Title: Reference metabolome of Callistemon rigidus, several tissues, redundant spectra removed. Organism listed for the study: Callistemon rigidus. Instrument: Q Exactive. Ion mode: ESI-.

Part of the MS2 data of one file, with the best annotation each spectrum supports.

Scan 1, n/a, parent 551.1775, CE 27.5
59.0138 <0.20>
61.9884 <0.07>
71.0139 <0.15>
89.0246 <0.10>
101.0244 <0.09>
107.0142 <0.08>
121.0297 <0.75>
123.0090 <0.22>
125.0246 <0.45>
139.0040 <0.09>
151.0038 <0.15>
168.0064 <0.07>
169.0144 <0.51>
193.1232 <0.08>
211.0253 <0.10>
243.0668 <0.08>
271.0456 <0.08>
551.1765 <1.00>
Fragments: 169.0144 C7H5O5-, 125.0246 C6H5O3-, 121.0297 C7H5O2-, 59.0138 C2H3O2-. C26H31O13-; most likely C26H32O13 as [M-H]-. No structure assigned. Estimated probability 0.95.

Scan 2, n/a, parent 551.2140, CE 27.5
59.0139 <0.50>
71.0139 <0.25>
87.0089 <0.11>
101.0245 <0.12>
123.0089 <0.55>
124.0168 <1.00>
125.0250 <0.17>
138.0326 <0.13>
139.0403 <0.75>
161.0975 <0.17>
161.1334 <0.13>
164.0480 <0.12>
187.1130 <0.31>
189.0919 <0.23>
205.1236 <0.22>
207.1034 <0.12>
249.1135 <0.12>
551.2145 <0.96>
Fragment formulas: 187.1130 C13H15O-, 139.0403 C7H7O3-, 59.0139 C2H3O2-. Ion formula probably C27H35O12-. Estimated probability 0.78.

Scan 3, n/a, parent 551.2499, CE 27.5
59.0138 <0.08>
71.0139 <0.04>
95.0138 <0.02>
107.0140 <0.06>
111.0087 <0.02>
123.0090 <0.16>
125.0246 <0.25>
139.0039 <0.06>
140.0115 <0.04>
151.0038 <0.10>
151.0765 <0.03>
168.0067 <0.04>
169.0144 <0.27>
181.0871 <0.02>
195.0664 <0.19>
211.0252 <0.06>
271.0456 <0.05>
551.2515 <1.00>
Fragment formulas: 195.0664 C10H11O4-, 169.0144 C7H5O5-, 125.0246 C6H5O3-, 59.0138 C2H3O2-. C28H39O11-; most likely C28H40O11 as [M-H]-. No structure assigned. Estimated probability 0.97.

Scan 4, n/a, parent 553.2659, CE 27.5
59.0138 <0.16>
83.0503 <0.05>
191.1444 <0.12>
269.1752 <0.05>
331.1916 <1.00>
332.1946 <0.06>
Main product ions: 331.1916 C20H27O4-, 59.0138 C2H3O2-. C28H41O11-; most likely C26H38O9 as [M+CH3COO]-. No structure assigned. Class: Prenol lipids. Estimated probability 0.94.
Structure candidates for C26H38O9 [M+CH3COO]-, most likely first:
  Paniculoside III, C=C1C(=O)C23CCC4C(C)(C(=O)OC5OC(CO)C(O)C(O)C5O)CCCC4(C)C2C(O)CC1C3: 0.08
  C=C1C(=O)C23CCC4C(C)(C(=O)OC5OC(CO)C(O)C(O)C5O)CCCC4(C)C2(O)CCC1C3: 0.05
  none of these: 0.87

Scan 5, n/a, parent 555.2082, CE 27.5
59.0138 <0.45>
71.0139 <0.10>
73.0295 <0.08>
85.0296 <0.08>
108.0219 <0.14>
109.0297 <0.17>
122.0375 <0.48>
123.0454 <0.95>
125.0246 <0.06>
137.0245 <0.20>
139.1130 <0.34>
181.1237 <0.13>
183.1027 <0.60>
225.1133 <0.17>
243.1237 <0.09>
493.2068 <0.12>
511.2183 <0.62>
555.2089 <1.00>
Assigned ions: 511.2183 C25H35O11-, 183.1027 C10H15O3-, 139.1130 C9H15O-, 137.0245 C7H5O3-, 123.0454 C7H7O2-, 59.0138 C2H3O2-. The ion is C26H35O13-. Estimated probability 1.00.

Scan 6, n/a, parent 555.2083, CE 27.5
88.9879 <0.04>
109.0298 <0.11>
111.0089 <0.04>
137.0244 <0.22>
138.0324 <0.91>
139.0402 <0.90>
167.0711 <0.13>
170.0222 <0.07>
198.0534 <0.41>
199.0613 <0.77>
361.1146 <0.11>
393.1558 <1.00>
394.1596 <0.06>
Ion formula probably C26H35O13-. Estimated probability 0.89.

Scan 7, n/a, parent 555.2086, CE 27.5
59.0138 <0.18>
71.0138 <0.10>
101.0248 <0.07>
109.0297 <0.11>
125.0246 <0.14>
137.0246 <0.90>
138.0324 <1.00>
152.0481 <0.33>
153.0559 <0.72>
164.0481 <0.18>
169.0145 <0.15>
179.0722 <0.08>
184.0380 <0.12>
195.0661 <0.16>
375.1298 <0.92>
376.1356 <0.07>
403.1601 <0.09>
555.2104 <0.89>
Main product ions: 375.1298 C16H23O10-, 195.0661 C10H11O4-, 169.0145 C7H5O5-, 153.0559 C8H9O3-, 137.0246 C7H5O3-, 59.0138 C2H3O2-. C26H35O13-; most likely C26H36O13 as [M-H]-. No structure assigned. Estimated probability 0.97.

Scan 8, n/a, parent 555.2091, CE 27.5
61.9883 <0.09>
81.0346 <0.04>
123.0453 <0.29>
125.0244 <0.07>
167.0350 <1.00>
The ion is C26H35O13-. Estimated probability 0.91.

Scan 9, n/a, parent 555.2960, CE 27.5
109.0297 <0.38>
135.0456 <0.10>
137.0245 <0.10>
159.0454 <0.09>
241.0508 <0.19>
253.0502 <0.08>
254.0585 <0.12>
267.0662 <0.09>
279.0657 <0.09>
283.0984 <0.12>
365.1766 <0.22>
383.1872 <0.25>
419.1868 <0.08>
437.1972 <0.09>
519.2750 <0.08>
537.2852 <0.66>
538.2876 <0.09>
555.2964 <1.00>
Fragments: 537.2852 C32H41O7-, 383.1872 C23H27O5-, 109.0297 C6H5O2-. C32H43O8-; most likely C32H44O8 as [M-H]-. No structure assigned. Estimated probability 0.99.

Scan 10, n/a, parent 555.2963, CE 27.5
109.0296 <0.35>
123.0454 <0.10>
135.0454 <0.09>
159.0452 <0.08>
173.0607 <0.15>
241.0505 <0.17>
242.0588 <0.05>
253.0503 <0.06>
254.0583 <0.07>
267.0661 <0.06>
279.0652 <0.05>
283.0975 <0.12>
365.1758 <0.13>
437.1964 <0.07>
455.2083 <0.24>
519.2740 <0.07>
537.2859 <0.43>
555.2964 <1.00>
Main product ions: 537.2859 C32H41O7-, 455.2083 C26H31O7-, 109.0296 C6H5O2-. C32H43O8-; most likely C32H44O8 as [M-H]-. No structure assigned. Estimated probability 0.98.

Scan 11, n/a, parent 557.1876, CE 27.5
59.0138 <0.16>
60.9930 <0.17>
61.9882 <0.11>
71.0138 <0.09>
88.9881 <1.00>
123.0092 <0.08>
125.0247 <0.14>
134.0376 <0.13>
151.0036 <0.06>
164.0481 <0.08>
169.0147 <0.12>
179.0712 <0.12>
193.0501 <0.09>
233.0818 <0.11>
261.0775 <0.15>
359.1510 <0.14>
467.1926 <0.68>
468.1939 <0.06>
Ion formula probably C25H33O14-. Estimated probability 0.81.

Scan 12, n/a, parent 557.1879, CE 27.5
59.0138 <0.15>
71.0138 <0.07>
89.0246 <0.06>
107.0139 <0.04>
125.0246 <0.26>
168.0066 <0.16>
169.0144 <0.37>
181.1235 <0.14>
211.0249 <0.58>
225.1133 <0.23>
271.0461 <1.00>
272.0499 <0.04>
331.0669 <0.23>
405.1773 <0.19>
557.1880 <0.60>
Fragments: 271.0461 C11H11O8-, 211.0249 C9H7O6-. The ion is C25H33O14-. Estimated probability 1.00.

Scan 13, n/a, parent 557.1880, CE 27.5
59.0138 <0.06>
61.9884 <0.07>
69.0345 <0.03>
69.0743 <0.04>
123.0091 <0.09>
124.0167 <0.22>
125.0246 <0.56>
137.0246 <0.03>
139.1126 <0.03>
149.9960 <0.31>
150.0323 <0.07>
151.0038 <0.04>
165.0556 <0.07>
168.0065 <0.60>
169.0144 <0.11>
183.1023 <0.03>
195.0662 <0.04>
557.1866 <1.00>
The ion is C25H33O14-. Estimated probability 0.93.

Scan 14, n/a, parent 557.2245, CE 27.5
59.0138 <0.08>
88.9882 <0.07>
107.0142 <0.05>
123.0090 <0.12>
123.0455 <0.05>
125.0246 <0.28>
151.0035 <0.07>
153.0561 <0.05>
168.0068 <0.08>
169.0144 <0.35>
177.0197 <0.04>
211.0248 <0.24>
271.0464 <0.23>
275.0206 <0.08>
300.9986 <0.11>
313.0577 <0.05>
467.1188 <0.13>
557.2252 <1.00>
Fragment formulas: 211.0248 C9H7O6-, 169.0144 C7H5O5-, 125.0246 C6H5O3-. The ion is C26H37O13-. Estimated probability 0.99.

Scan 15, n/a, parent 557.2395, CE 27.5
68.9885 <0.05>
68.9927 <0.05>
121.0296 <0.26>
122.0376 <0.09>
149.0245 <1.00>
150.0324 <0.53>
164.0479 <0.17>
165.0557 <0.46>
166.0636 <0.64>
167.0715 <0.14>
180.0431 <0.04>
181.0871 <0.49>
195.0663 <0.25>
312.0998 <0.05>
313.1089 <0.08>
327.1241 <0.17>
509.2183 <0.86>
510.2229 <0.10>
Main product ions: 509.2183 C29H33O8-, 181.0871 C10H13O3-, 149.0245 C8H5O3-. C30H37O10-; most likely C30H38O10 as [M-H]-. No structure assigned. Estimated probability 0.96.
Structure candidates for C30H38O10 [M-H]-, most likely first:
  COc1cc(C(O)C(CO)Oc2ccc(CC(CO)Oc3ccc(CCCO)cc3OC)cc2OC)ccc1O (in silico): 0.13
  none of these: 0.87

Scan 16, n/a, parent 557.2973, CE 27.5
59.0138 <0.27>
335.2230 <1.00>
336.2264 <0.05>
Peaks explained: 335.2230 C20H31O4-, 59.0138 C2H3O2-. C28H45O11-; most likely C26H42O9 as [M+CH3COO]-. No structure assigned. Class: Prenol lipids. Estimated probability 0.92.

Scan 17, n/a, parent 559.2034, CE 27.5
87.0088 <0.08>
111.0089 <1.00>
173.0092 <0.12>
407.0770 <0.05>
Peaks explained: 173.0092 C6H5O6-, 111.0089 C5H3O3-, 87.0088 C3H3O3-. Ion formula probably C25H35O14-. Estimated probability 0.79.

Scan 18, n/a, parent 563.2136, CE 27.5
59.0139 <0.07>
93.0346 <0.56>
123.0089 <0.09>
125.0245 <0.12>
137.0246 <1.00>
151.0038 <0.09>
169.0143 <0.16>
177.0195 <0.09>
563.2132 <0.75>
Peaks explained: 177.0195 C9H5O4-, 169.0143 C7H5O5-, 137.0246 C7H5O3-, 125.0245 C6H5O3-, 93.0346 C6H5O-, 59.0139 C2H3O2-. C28H35O12-; most likely C28H36O12 as [M-H]-. No structure assigned. Estimated probability 0.98.

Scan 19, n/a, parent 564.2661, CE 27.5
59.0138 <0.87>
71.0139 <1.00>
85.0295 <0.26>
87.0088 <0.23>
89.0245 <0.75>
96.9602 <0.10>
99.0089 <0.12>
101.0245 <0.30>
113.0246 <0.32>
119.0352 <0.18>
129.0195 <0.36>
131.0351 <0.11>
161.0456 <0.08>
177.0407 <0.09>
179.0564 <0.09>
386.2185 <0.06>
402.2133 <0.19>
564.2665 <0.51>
Formula only (level 4): ion C25H42NO13-; adduct uncertain.

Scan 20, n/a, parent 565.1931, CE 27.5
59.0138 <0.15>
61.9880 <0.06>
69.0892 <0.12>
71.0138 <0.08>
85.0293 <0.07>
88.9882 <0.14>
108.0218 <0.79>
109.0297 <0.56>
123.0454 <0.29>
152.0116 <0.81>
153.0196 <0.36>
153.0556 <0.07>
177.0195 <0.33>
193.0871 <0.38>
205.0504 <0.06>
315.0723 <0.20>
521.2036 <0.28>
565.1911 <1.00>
Fragment formulas: 193.0871 C11H13O3-, 177.0195 C9H5O4-, 153.0196 C7H5O4-, 109.0297 C6H5O2-. C27H33O13-; most likely C27H34O13 as [M-H]-. No structure assigned. Estimated probability 0.82.

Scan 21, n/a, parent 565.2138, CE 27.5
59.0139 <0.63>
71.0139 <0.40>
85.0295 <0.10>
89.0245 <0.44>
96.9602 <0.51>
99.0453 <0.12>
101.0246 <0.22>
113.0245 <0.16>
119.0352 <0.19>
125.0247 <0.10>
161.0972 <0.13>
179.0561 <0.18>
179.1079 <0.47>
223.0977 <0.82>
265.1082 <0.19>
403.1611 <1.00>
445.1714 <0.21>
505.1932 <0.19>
Peaks explained: 403.1611 C18H27O10-, 223.0977 C12H15O4-, 179.1079 C11H15O2-, 59.0139 C2H3O2-. The ion is C24H37O15-. Estimated probability 1.00.

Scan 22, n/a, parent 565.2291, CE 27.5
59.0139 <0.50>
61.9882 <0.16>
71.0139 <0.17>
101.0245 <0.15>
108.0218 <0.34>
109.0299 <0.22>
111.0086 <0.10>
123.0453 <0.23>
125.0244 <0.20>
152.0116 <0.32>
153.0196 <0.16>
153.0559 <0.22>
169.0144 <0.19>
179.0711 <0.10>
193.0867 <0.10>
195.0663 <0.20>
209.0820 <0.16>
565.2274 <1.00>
Main product ions: 123.0453 C7H7O2-, 59.0139 C2H3O2-. Ion formula probably C28H37O12-. Estimated probability 0.82.

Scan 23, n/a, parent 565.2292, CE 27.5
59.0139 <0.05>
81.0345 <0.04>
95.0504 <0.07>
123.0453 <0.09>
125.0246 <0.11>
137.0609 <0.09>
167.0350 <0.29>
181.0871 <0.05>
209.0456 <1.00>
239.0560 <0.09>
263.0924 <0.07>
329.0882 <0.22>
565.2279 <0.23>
C28H37O12-; most likely C28H38O12 as [M-H]-. No structure assigned. Estimated probability 0.72.

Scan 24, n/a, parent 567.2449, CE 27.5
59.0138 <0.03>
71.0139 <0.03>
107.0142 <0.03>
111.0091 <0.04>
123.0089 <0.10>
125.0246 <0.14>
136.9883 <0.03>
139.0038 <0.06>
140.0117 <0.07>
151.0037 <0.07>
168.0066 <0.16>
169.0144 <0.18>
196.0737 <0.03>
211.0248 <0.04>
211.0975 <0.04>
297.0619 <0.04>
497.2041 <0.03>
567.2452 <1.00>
Main product ions: 211.0975 C11H15O4-, 211.0248 C9H7O6-, 169.0144 C7H5O5-, 125.0246 C6H5O3-. C28H39O12-; most likely C28H40O12 as [M-H]-. No structure assigned. Estimated probability 0.97.

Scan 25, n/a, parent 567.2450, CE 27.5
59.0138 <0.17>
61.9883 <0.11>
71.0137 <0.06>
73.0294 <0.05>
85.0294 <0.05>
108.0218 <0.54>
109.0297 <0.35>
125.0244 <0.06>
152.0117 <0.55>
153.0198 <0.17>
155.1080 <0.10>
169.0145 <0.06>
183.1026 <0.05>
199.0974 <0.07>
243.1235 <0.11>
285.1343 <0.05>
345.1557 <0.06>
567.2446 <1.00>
Fragments: 243.1235 C12H19O5-, 199.0974 C10H15O4-, 155.1080 C9H15O2-, 153.0198 C7H5O4-, 109.0297 C6H5O2-, 59.0138 C2H3O2-. Ion formula probably C28H39O12-. Estimated probability 0.78.

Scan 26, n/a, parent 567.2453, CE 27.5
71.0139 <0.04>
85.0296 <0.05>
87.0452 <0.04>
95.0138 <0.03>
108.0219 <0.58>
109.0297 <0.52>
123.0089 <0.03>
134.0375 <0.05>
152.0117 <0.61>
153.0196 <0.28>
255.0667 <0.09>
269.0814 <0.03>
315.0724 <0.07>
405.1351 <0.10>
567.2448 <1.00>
Fragment formulas: 255.0667 C15H11O4-, 153.0196 C7H5O4-, 109.0297 C6H5O2-. C28H39O12-; most likely C28H40O12 as [M-H]-. No structure assigned. Estimated probability 0.77.

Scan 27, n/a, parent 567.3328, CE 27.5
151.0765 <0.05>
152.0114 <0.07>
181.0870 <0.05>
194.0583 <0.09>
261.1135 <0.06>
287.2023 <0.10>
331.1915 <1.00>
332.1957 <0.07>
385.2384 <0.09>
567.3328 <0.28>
Fragments: 331.1915 C20H27O4-, 287.2023 C19H27O2-. C34H47O7-; most likely C34H48O7 as [M-H]-. No structure assigned. Estimated probability 0.99.
Structure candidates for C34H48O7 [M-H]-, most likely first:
  CC(C)=CCCC(C)=CCc1c(O)c(C(=O)C(C)C)c(O)c(C(C2=C(O)C(C)(C)C(=O)C(C)(C)C2=O)C(C)C)c1O (in silico): 0.10
  CC(C)C(=O)c1c(O)c(C(C2=C(O)C(C)(C)C(=O)C(C)(C)C2=O)C(C)C)c2c(c1O)C1CC(C(C)C)CCC1(C)O2 (in silico): 0.03
  none of these: 0.87

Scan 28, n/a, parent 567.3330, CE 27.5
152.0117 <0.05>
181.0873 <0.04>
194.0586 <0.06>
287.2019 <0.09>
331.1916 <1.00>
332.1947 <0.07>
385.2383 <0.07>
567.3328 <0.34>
Fragments: 385.2383 C24H33O4-, 331.1916 C20H27O4-, 287.2019 C19H27O2-, 181.0873 C10H13O3-. C34H47O7-; most likely C34H48O7 as [M-H]-. No structure assigned. Estimated probability 0.99.
Structure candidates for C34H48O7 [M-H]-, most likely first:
  CC(C)=CCCC(C)=CCc1c(O)c(C(=O)C(C)C)c(O)c(C(C2=C(O)C(C)(C)C(=O)C(C)(C)C2=O)C(C)C)c1O (in silico): 0.10
  CC(C)C(=O)c1c(O)c(C(C2=C(O)C(C)(C)C(=O)C(C)(C)C2=O)C(C)C)c2c(c1O)C1CC(C(C)C)CCC1(C)O2 (in silico): 0.03
  none of these: 0.87

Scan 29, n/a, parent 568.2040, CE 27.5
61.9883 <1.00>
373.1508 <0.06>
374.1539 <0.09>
The ion is best explained as C26H34NO13-.
